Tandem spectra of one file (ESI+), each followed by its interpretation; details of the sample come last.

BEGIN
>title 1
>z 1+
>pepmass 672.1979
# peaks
[166.0854 14] C9H12NO2+
[267.0629 7]
[271.0909 9] C11H15N2O6+
[285.0692 5]
[309.0685 4] C11H14N2NaO7+
[327.0805 18] C13H15N2O8+
[340.1133 4]
[352.1125 11]
[386.1186 10]
[414.1099 5]
[424.0955 40]
[425.1012 7]
[515.1620 24]
[516.1636 7]
[553.1387 6]
[571.1518 14] C22H27N4O14+
[644.1317 4]
[672.1965 100] C24H35N5NaO16+ (precursor)
END
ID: C24H35N5NaO16+; most likely C24H35N5O16 as [M+Na]+. No structure assigned. tR 34 s.
Chance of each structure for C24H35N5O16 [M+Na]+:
  CC(=O)NC(CC(=O)O)C(=O)NC(CCC(=O)O)C(=O)NC(CC(=O)O)C(=O)NC(CCC(=O)O)C(=O)NC(C(=O)O)C(C)O (in silico) 0.22
  other 0.78

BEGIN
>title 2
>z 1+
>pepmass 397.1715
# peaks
[108.0568 5]
[117.0656 10] C4H9N2O2+
[120.0805 100] C8H10N+
[145.0600 29] C5H9N2O3+
[162.0892 13] C8H10N4+•
[163.0711 13] C5H11N2O4+
[207.1099 14]
[217.0941 7]
[232.0902 11]
END
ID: C17H25N4O7+; most likely C17H24N4O7 as [M+H]+. No structure assigned. Class: Polypeptides. tR 31 s.
Chance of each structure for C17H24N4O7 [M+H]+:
  NC(Cc1ccccc1)C(=O)NC(CO)C(=O)NCC(=O)NC(CO)C(=O)O (in silico) 0.12
  NC(CO)C(=O)NC(Cc1ccccc1)C(=O)NCC(=O)NC(CO)C(=O)O (in silico) 0.03
  other 0.85

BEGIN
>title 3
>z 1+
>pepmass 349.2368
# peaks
[93.0709 28]
[107.0846 32] C8H11+
[119.0849 22] C9H11+
[145.0996 27]
[147.1160 41] C11H15+
[149.1313 36] C11H17+
[157.1003 37] C12H13+
[159.1163 50] C12H15+
[161.0948 30] C11H13O+
[173.0958 28] C12H13O+
[175.1111 57] C12H15O+
[183.1154 22] C14H15+
[253.1936 100] C19H25+
[254.1972 28]
[271.2043 69] C19H27O+
[283.2042 22] C20H27O+
[313.2160 21] C21H29O2+
[331.2264 34] C21H31O3+
END
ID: C21H33O4+; most likely C21H32O4 as [M+H]+. No structure assigned. Class: Steroids and steroid derivatives. tR 232 s.
Chance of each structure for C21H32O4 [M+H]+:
  CC(=O)C1(O)CCC2C3CCC4CC(O)CCC4(C)C3C(=O)CC21C 0.44
  Alfadolone, CC12CC(=O)C3C(CCC4CC(O)CCC43C)C1CCC2C(=O)CO 0.30
  CC(=O)C1(O)CCC2C3CC(=O)C4CC(O)CCC4(C)C3CCC21C 0.06
  other 0.20

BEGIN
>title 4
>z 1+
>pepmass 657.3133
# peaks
[124.0745 10] C7H10NO+
[164.0679 19]
[182.0794 100]
[183.0835 8]
[193.1340 15] C8H18FN2O2+
[212.0893 7]
[236.0901 8]
[280.0806 15]
[301.1576 15]
[305.1513 11]
[307.1645 8]
[333.1479 8]
[335.1588 15]
[351.1522 13]
[429.1649 8]
[456.2106 15]
[516.2316 11]
[639.3004 11] C32H38F3N8O3+
END
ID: Formula C32H39F3N8O4 ([M+H]+), rings plus double bonds: 16. No structure assigned. tR 254 s.

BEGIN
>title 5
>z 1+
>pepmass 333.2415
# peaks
[107.0856 11] C8H11+
[133.1005 13] C10H13+
[145.1005 16] C11H13+
[147.1163 49] C11H15+
[157.1006 11] C12H13+
[159.1165 26] C12H15+
[161.1314 30] C12H17+
[171.1170 14] C13H15+
[173.1309 27] C13H17+
[197.1326 10]
[255.2100 100] C19H27+
[256.2136 16]
[273.2210 39] C19H29O+
[274.2226 11]
[279.2094 16] C21H27+
[285.2210 13]
[297.2192 20] C21H29O+
[315.2321 13] C21H31O2+
END
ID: Level 3: related to the [M+H-2H2O]+ ion of 5beta-Bufol, CC(CCCC(C)(O)CO)C1CCC2C3C(O)CC4CC(O)CCC4(C)C3CC(O)C12C, with -C6H12 (-84.0939 Da). That gives C21H33O3+. Treat the relationship as a lead only. tR 254 s.

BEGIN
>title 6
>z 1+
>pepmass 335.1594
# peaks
[124.0736 5]
[138.0908 3]
[212.1045 5]
[214.1192 5]
[215.0798 3]
[215.1171 4]
[228.0892 9]
[229.0943 6]
[229.1319 19] C14H17N2O+
[240.1023 5]
[242.1052 5]
[243.1113 27] C14H15N2O2+
[244.1165 3]
[257.1277 100] C15H17N2O2+
[258.1313 15]
[285.1225 45] C16H17N2O3+
[286.1249 6]
[303.1328 8] C16H19N2O4+
END
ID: C17H23N2O5+; most likely C17H22N2O5 as [M+H]+. No structure assigned. tR 238 s.

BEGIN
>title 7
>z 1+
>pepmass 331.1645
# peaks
[103.0542 3]
[120.0804 100] C8H10N+
[121.0838 10]
[131.0482 5] C9H7O+
[149.0581 3]
[166.0856 37] C9H12NO2+
[167.0884 3]
END
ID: The ion is C18H23N2O4+. Class: Carboxylic acids and derivatives. tR 36 s.
Chance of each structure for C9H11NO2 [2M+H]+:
  Phenylalanine, NC(Cc1ccccc1)C(=O)O 0.30
  other 0.70

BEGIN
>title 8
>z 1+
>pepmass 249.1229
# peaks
[118.0668 8]
[143.0723 22] C10H9N+•
[144.0801 100] C10H10N+
[145.0840 17]
[154.0641 17] C11H8N+
[156.0787 17]
[158.0958 62] C11H12N+
[160.0731 17]
[167.0716 11] C12H9N+•
[168.0803 76] C12H10N+
[169.0835 16]
[172.0747 69] C11H10NO+
[173.0780 13]
[174.0900 9] C11H12NO+
[183.0681 14]
[196.0758 29] C13H10NO+
[214.0853 20] C13H12NO2+
[232.0951 13] C13H14NO3+
END
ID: C13H17N2O3+; most likely C13H16N2O3 as [M+H]+. No structure assigned. tR 94 s.
Chance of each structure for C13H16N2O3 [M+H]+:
  2-amino-3-[2-(2-hydroxyethyl)-1H-indol-3-yl]propanoic acid, NC(Cc1c(CCO)[nH]c2ccccc12)C(=O)O 0.26
  NC(CC12COCC1Nc1ccccc12)C(=O)O 0.06
  NC(CC12CCOC1Nc1ccccc12)C(=O)O 0.04
  NC(CC12OCCC1Nc1ccccc12)C(=O)O 0.04
  other 0.60

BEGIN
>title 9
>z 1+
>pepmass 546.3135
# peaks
[72.0816 7]
[86.0970 22] C5H12N+
[129.1021 8] C6H13N2O+
[136.0799 5]
[173.0906 5] C7H13N2O3+
[183.1112 17] C9H15N2O2+
[185.1638 100] C10H21N2O+
[186.1669 8]
[200.1398 12]
[201.1227 32] C9H17N2O3+
[205.1218 10] C13H17O2+
[213.1255 7]
[213.1591 88] C11H21N2O2+
[214.1619 12]
[229.1184 24] C10H17N2O4+
[316.1506 6]
[342.2025 32]
[343.2045 13]
END
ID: C24H44N5O9+; most likely C24H43N5O9 as [M+H]+. No structure assigned. tR 166 s.

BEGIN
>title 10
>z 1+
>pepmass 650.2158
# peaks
[102.0547 53] C4H8NO2+
[130.0488 32] C5H8NO3+
[158.0443 40] C6H8NO4+
[199.0699 25] C8H11N2O4+
[213.0866 17] C9H13N2O4+
[217.0811 64] C8H13N2O5+
[227.0656 33] C9H11N2O5+
[231.0962 20] C9H15N2O5+
[245.0756 100] C9H13N2O6+
[287.0866 36] C11H15N2O7+
[310.1047 18]
[328.1126 33] C13H18N3O7+
[338.0972 18] C14H16N3O7+
[346.1238 60] C13H20N3O8+
[356.1095 26]
[364.1340 17] C13H22N3O9+
[374.1185 23] C14H20N3O9+
[402.1141 18]
END
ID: C24H36N5O16+; most likely C24H35N5O16 as [M+H]+. No structure assigned. tR 32 s.
Chance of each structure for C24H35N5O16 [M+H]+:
  CC(=O)NC(CC(=O)O)C(=O)NC(CCC(=O)O)C(=O)NC(CC(=O)O)C(=O)NC(CCC(=O)O)C(=O)NC(C(=O)O)C(C)O (in silico) 0.19
  other 0.81

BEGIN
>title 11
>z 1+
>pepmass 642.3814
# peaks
[86.0965 13] C5H12N+
[187.1077 100] C8H15N2O3+
[196.1434 19] C10H18N3O+
[197.1275 24] C10H17N2O2+
[214.1539 50] C10H20N3O2+
[224.1372 19] C9H16N6O+•
[225.1233 29] C11H17N2O3+
[242.1498 79] C11H20N3O3+
[307.1731 19] C14H27O7+
[308.1610 13] C16H18N7+
[325.1865 98] C15H25N4O4+
[326.1743 30] C20H24NO3+
[343.1974 89]
[344.2020 12]
[438.2701 60]
[439.2737 18]
[456.2810 28] C21H38N5O6+
[642.3832 17] C29H52N7O9+ (precursor)
END
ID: C29H52N7O9+; most likely C29H51N7O9 as [M+H]+. No structure assigned. tR 203 s.

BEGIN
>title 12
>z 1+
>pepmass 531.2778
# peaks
[70.0659 10]
[86.0963 44] C5H12N+
[116.0730 9]
[120.0791 13]
[129.1016 12] C6H13N2O+
[136.0758 24] C8H10NO+
[147.1106 11]
[169.0984 12]
[173.1272 100] C8H17N2O2+
[174.1307 9]
[186.1233 39] C8H16N3O2+
[199.1828 11]
[201.1219 44] C9H17N2O3+
[214.1191 23] C12H17NNaO+
[229.1538 10] C11H21N2O3+
[301.1509 15]
[319.1601 14]
[448.2081 12]
END
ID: C25H40N4NaO7+; most likely C25H40N4O7 as [M+Na]+. No structure assigned. Class: Polypeptides. This ion alone may not settle the call. tR 194 s.

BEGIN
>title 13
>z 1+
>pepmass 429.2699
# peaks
[70.0660 17]
[84.0796 7] C5H10N+
[86.0981 12]
[116.0720 12]
[120.0821 10]
[129.1030 9]
[136.0767 9]
[151.0507 7]
[164.0799 7]
[167.0832 9]
[173.1266 12]
[183.1490 8] C10H19N2O+
[185.0885 10]
[195.0767 6]
[197.0392 8]
[226.0722 7]
[229.1536 100] C11H21N2O3+
[230.1539 11] C15H20NO+
END
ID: The ion is C20H37N4O6+. tR 191 s.

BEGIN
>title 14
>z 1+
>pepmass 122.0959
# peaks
[77.0388 50] C6H5+
[78.0426 5]
[79.0546 41] C6H7+
[80.0576 4]
[95.0486 21]
[102.0451 3]
[103.0539 82]
[104.0573 12]
[105.0448 26]
[105.0693 100] C8H9+
[106.0731 12]
END
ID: The ion is C8H12N+. May be an in-source fragment. tR 48 s.

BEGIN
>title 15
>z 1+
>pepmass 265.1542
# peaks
[82.0636 5]
[84.0796 5] C5H10N+
[100.0760 47] C5H10NO+
[103.0540 28] C8H7+
[107.0484 13] C7H7O+
[120.0804 100] C8H10N+
[121.0850 16]
[128.0494 7] C9H6N+
[131.0489 39] C9H7O+
[143.0813 6] C6H11N2O2+
[146.0588 9] C9H8NO+
[149.0585 13] C9H9O2+
[166.0837 14]
[202.1228 77] C13H16NO+
[203.1244 14]
[248.1274 53] C14H18NO3+
[249.1342 15] C14H19NO3+•
END
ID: The ion is C14H21N2O3+. Class: Carboxylic acids and derivatives. tR 145 s.

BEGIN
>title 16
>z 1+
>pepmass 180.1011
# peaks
[77.0382 3]
[93.0704 2]
[97.9653 3]
[106.0646 22] C7H8N+
[107.0723 10]
[120.0802 100] C8H10N+
[121.0878 60] C8H11N+•
[122.0928 5]
[134.0962 6] C9H12N+
[162.0920 6]
[180.1008 30] C10H14NO2+ (precursor)
END
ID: C10H14NO2+; most likely C10H13NO2 as [M+H]+. No structure assigned. Class: Pyridines and derivatives. tR 258 s.

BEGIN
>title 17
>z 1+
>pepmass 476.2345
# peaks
[113.0696 13] C5H9N2O+
[131.0807 20] C5H11N2O2+
[132.1011 32] C6H14NO2+
[141.0655 20] C6H9N2O2+
[159.0753 45] C6H11N2O3+
[169.0591 50]
[173.1268 37]
[187.0708 100] C7H11N2O4+
[201.1225 24] C9H17N2O3+
[212.1024 28] C9H14N3O3+
[219.1329 69] C9H19N2O4+
[220.1335 15]
[240.0960 22] C10H14N3O4+
[258.1071 30] C10H16N3O5+
[299.1348 24] C12H19N4O5+
[309.1176 13] C12H21O9+
[327.1283 38] C13H19N4O6+
[345.1367 13]
END
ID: C19H34N5O9+; most likely C19H33N5O9 as [M+H]+. No structure assigned. Class: Carboxylic acids and derivatives. tR 133 s.

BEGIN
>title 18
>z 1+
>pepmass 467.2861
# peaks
[109.0747 16] C6H9N2+
[124.0784 6]
[148.0700 4]
[153.0629 11]
[170.0928 62]
[171.0929 6]
[180.1074 20]
[197.1388 19] C9H17N4O+
[199.1508 5]
[206.0864 5]
[224.1025 16] C10H14N3O3+
[225.1049 6]
[241.1289 68] C10H17N4O3+
[242.1295 12]
[345.1388 5]
[449.2755 13] C23H37N4O5+
[450.2871 4]
[467.2853 100] C23H39N4O6+ (precursor)
END
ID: C23H39N4O6+; most likely C23H38N4O6 as [M+H]+. No structure assigned. tR 243 s.
Chance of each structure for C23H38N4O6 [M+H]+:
  Cn1cncc1CC(NC(=O)CCNC(=O)CCCCCCCCCCCC(=O)O)C(=O)O (in silico) 0.22
  other 0.78

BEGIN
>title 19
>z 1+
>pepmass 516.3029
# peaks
[72.0808 16] C4H10N+
[86.0956 32] C5H12N+
[118.0854 16] C5H12NO2+
[120.0802 30] C8H10N+
[136.0758 15] C8H10NO+
[143.1171 15] C7H15N2O+
[159.0739 58]
[185.1641 100] C10H21N2O+
[186.1661 25]
[187.0714 49] C7H11N2O4+
[189.1206 22]
[201.1242 12] C12H15N3+•
[213.1592 46] C11H21N2O2+
[229.1189 33] C13H15N3O+•
[300.1530 11] C13H22N3O5+
[328.1882 72] C20H26NO3+
[329.1898 15]
[417.2330 11] C18H33N4O7+
END
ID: C23H42N5O8+; most likely C23H41N5O8 as [M+H]+. No structure assigned. tR 182 s.

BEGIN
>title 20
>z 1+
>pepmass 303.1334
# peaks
[124.0748 54] C7H10NO+
[138.0905 16] C8H12NO+
[180.1008 100] C10H14NO2+
[181.1049 12]
[200.0925 11]
[201.1394 10]
[212.1059 12] C14H14NO+
[214.1173 11]
[215.1168 10] C13H15N2O+
[228.0894 13] C13H12N2O2+•
[229.0931 10]
[229.1332 55] C14H17N2O+
[241.0937 9]
[242.1076 9]
[243.1104 45]
[257.1266 91] C15H17N2O2+
[258.1296 18]
[285.1210 35] C16H17N2O3+
END
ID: C16H19N2O4+; most likely C16H18N2O4 as [M+H]+. No structure assigned. tR 238 s.

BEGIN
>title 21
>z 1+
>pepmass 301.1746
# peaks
[84.0825 6]
[138.1265 8] C9H16N+
[150.1264 34] C10H16N+
[152.1417 7]
[165.1399 11]
[167.1523 36]
[168.1395 33]
[169.1413 6]
[169.1701 16] C10H21N2+
[196.1320 25] C11H18NO2+
[209.1644 14] C12H21N2O+
[212.0587 6]
[213.1596 44] C11H21N2O2+
[237.1630 11]
[255.1691 100] C13H23N2O3+
[256.1684 12]
[259.1635 19] C12H23N2O4+
[301.1749 18] C14H25N2O5+ (precursor)
END
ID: C14H25N2O5+; most likely C14H24N2O5 as [M+H]+. No structure assigned. Class: Carboxylic acids and derivatives. tR 58 s.

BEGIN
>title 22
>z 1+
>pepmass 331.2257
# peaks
[105.0693 17] C8H9+
[145.1001 23] C11H13+
[147.1166 23] C11H15+
[159.1160 23] C12H15+
[161.0955 71] C11H13O+
[163.1111 22] C11H15O+
[171.1167 17] C13H15+
[173.0959 24] C12H13O+
[175.1112 39] C12H15O+
[187.1098 18]
[189.1265 21] C13H17O+
[253.1945 100] C19H25+
[254.1983 20]
[271.2043 81] C19H27O+
[272.2075 18]
[295.2053 26]
[313.2155 27] C21H29O2+
[331.2257 90] C21H31O3+ (precursor)
END
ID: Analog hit: 7-hydroxy-1,4a-dimethyl-9-oxo-7-propan-2-yl-2,3,4,4b,5,6,10,10a-octahydrophenanthrene-1-carboxylic acid | CC(C)C1(O)C=C2C(=O)CC3C(C)(C(=O)O)CCCC3(C)C2CC1 | [M+H-H2O]+ | delta +14.0157 | +CH2. Ion formula C21H31O3+. The formula is firmer than the structure. tR 261 s.

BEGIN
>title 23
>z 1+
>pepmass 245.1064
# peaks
[116.0478 2]
[128.0496 3]
[140.0494 2]
[191.0837 4]
[216.0772 3]
[217.0878 46] C16H11N+•
[218.0952 83] C16H12N+
[219.1017 8]
[230.0831 3]
[243.0923 24]
[245.1054 100] C17H13N2+ (precursor)
END
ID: C17H13N2+; most likely C17H12N2 as [M+H]+. No structure assigned. tR 246 s.

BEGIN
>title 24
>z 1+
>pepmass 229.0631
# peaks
[82.0638 10] C5H8N+
[84.9595 12]
[108.0452 17]
[127.0340 5]
[158.0268 28] C6H8NO2S+
[186.0570 9] C8H12NO2S+
[212.0372 100] C9H10NO3S+
[213.0412 11]
[229.0621 16] C9H13N2O3S+ (precursor)
END
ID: C9H13N2O3S+; most likely C9H12N2O3S as [M+H]+. No structure assigned. tR 148 s.

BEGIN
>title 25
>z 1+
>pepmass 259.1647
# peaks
[84.0812 2]
[124.1118 5] C8H14N+
[138.1272 4] C9H16N+
[150.1276 11] C10H16N+
[152.1426 17] C10H18N+
[167.1535 18] C10H19N2+
[168.1378 100] C10H18NO+
[169.1408 12]
[169.1692 13] C10H21N2+
[170.1736 2]
[196.1333 4] C11H18NO2+
[213.1590 71] C11H21N2O2+
[214.1431 30] C11H20NO3+
[215.1424 5]
[259.1642 19] C12H23N2O4+ (precursor)
END
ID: C12H23N2O4+; most likely C12H22N2O4 as [M+H]+. No structure assigned. Class: Carboxylic acids and derivatives. tR 16 s.

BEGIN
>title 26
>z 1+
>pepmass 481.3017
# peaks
[109.0755 15] C6H9N2+
[124.0855 5] C6H10N3+
[126.1001 9]
[150.1006 5]
[153.0651 11] C7H9N2O2+
[170.0916 45] C7H12N3O2+
[180.1119 7] C9H14N3O+
[197.1401 20]
[206.0921 7] C10H12N3O2+
[222.0752 5] C11H12NO4+
[224.1028 15] C10H14N3O3+
[225.1060 5]
[241.1286 83] C10H17N4O3+
[242.1347 14]
[359.1589 5]
[437.3086 5] C23H41N4O4+
[463.2922 12]
[481.3020 100] C24H41N4O6+ (precursor)
END
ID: C24H41N4O6+; most likely C24H40N4O6 as [M+H]+. No structure assigned. Class: Peptidomimetics. tR 259 s.
Chance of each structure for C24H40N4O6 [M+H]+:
  Cn1cncc1CC(NC(=O)CCNC(=O)CCCCCCCCCCCCC(=O)O)C(=O)O (in silico) 0.25
  other 0.75

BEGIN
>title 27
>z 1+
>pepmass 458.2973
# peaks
[72.0815 51] C4H10N+
[86.0976 20]
[101.0714 14] C4H9N2O+
[117.1022 71] C5H13N2O+
[118.0863 16] C5H12NO2+
[152.0701 11] C8H10NO2+
[183.1117 16] C9H15N2O2+
[194.0788 32] C8H10N4O2+•
[196.1446 18]
[197.1280 31] C10H17N2O2+
[200.1385 18] C9H18N3O2+
[211.1078 38] C10H15N2O3+
[214.1545 15] C10H20N3O2+
[215.1373 15] C10H19N2O3+
[228.1333 100] C10H18N3O3+
[229.1362 22]
[231.1696 18] C11H23N2O3+
[341.2188 20]
END
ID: C21H40N5O6+; most likely C21H39N5O6 as [M+H]+. No structure assigned. tR 190 s.
Chance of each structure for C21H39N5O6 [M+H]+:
  CC(C)CC(NC(=O)C(CCC(N)=O)NC(=O)C(N)C(C)C)C(=O)NC(C(=O)O)C(C)C (in silico) 0.11
  CCC(C)C(NC(=O)C(CCC(N)=O)NC(=O)C(N)C(C)C)C(=O)NC(C(=O)O)C(C)C (in silico) 0.03
  other 0.86

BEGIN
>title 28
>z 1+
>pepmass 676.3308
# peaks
[130.0643 9] C9H8N+
[159.0909 77] C10H11N2+
[160.0942 9]
[173.1290 9]
[185.0914 11] C8H13N2O3+
[201.1226 17] C9H17N2O3+
[203.1016 100] C8H15N2O4+
[204.1064 11]
[246.1204 8]
[274.1176 14] C14H16N3O3+
[288.1328 7] C15H18N3O3+
[290.1342 29]
[369.1907 27]
[370.1942 7]
[387.2032 7]
[456.2238 13]
[474.2350 27]
[676.3323 11] C31H46N7O10+ (precursor)
END
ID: C31H46N7O10+; most likely C31H45N7O10 as [M+H]+. No structure assigned. Class: Polypeptides. tR 182 s.
Chance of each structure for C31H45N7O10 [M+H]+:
  CC(C)C(N)C(=O)NC(C(=O)NC(Cc1c[nH]c2ccccc12)C(=O)NC(CO)C(=O)N1CCCC1C(=O)NC(CO)C(=O)O)C(C)O (in silico) 0.19
  other 0.81

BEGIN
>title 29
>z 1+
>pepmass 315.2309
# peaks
[105.0696 26] C8H9+
[131.0846 20] C10H11+
[143.0844 22] C11H11+
[145.1007 42] C11H13+
[147.1164 36] C11H15+
[157.0997 18] C12H13+
[159.1167 41] C12H15+
[161.1314 31] C12H17+
[169.0994 26]
[171.1152 47] C13H15+
[173.1314 33] C13H17+
[185.1315 25] C14H17+
[197.1319 25] C15H17+
[199.1462 20]
[243.1734 18] C17H23O+
[255.2097 100] C19H27+
[279.2096 19] C21H27+
[297.2203 32] C21H29O+
END
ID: The ion is C21H31O2+. Class: Steroids and steroid derivatives. tR 254 s.
Chance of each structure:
  17alpha-hydroxypregnenolone, CC(=O)C1(O)CCC2C3CC=C4CC(O)CCC4(C)C3CCC21C as [M+H-H2O]+ 0.30
  5beta-pregn-11-ene-3,20-dione, CC(=O)C1CCC2C3CCC4CC(=O)CCC4(C)C3C=CC12C as [M+H]+ 0.10
  other 0.60

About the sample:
Organism or sample type: Acinonyx jubatus
Mass spectrometer: maXis
Study design: Fecal metabolomes of captive cheetahs were profiled during a planned diet change, as part of a study of cheetah liver necrosis syndrome.
Sample metadata: treatment: diet transition phase 3; extract: 50% methanol; method: C18 UHPLC, maXis Q-TOF, positive mode; material: feces
Data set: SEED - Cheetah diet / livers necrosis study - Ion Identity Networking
